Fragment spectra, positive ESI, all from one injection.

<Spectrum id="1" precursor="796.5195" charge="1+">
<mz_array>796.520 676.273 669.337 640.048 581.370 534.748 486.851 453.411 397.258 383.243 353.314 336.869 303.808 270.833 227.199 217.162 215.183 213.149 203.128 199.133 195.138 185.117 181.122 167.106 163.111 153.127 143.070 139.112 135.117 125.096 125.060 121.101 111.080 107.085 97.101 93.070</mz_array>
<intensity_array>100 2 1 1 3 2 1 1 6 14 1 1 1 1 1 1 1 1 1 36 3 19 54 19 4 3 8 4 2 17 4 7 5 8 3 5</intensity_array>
<ann>"C43H74NO12+ precursor" "" "" "" "" "" "" "" "C22H37O6+" "C24H33NO3+•" "" "" "" "" "" "" "" "" "" "C11H19O3+" "C12H19O2+" "C10H17O3+" "C11H17O2+" "C10H15O2+" "C11H15O+" "C10H17O+" "C7H11O3+" "C9H15O+" "C10H15+" "C8H13O+" "C7H9O2+" "C9H13+" "C7H11O+" "C8H11+" "C7H13+" "C7H9+"</ann>
</Spectrum>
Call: The ion is C43H74NO12+. Class: Macrolides and analogues. tR 2.8 min. Energy setting: 35.

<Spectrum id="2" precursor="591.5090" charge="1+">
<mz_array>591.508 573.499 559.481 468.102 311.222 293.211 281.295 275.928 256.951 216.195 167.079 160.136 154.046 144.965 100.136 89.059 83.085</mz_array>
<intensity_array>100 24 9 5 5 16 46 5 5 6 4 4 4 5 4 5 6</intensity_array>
<ann>"C36H67N2O4+ precursor" "C36H65N2O3+ loss of H2O" "C35H63N2O3+ loss of CH4O" "" "C18H31O4+" "C18H29O3+" "C18H37N2+" "" "" "C12H26NO2+" "" "" "" "" "" "" "C6H11+"</ann>
</Spectrum>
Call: Best formula C36H66N2O4 as [M+H]+; not identified further. tR 2.8 min. Energy setting: 35.

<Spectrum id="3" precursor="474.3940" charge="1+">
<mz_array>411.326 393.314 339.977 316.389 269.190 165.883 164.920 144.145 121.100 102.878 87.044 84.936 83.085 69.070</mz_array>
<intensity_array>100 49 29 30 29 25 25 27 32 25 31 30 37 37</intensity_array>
<ann>"C28H43O2+ loss of C2H9NO" "C28H41O+ loss of C2H11NO2" "" "" "" "" "" "" "C9H13+" "" "C4H7O2+" "" "C6H11+" "C5H9+"</ann>
</Spectrum>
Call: The ion is C30H52NO3+. tR 2.8 min. Energy setting: 35.
Chance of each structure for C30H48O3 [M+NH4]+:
Beta-Boswellic acid, CC1CCC2(C)CCC3(C)C(=CCC4C5(C)CCC(O)C(C)(C(=O)O)C5CCC43C)C2C1C: 0.17
not listed: 0.83

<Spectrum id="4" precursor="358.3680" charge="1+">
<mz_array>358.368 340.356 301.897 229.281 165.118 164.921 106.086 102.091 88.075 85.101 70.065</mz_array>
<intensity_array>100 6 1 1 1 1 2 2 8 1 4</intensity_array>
<ann>"C22H48NO2+ precursor" "C22H46NO+ loss of H2O" "" "" "" "" "" "" "" "C6H13+" ""</ann>
</Spectrum>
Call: The ion is C22H48NO2+. tR 2.8 min. Energy setting: 35.

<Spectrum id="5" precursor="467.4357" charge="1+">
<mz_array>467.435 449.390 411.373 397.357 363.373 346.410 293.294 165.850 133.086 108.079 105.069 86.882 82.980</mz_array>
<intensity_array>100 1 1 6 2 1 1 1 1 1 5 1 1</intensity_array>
<ann>"C32H55N2+ precursor" "" "C28H47N2+ loss of C4H8" "C27H45N2+ loss of C5H10" "C24H47N2+" "" "C19H37N2+" "" "" "" "C8H9+" "" ""</ann>
</Spectrum>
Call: Ion C32H55N2+, likely [M]+ of C32H55N2; structure open. Class: Azoles. tR 2.8 min. Energy setting: 35.
Chance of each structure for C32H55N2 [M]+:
CCCCCCCCCCCCCCCCc1n(CCCCC)cc[n+]1CCc1ccccc1 (in silico): 0.21
not listed: 0.79

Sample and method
Species: Homo sapiens
Instrument: Obitrap ID-X Tribrid
Study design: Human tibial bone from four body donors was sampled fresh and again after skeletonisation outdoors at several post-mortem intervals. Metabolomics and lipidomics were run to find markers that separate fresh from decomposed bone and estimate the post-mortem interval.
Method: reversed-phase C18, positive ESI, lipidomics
Time: 219 days post-mortem
Material: tibial bone
Decomposition stage: Skeletonised
Clinical group: deceased body donor
Title: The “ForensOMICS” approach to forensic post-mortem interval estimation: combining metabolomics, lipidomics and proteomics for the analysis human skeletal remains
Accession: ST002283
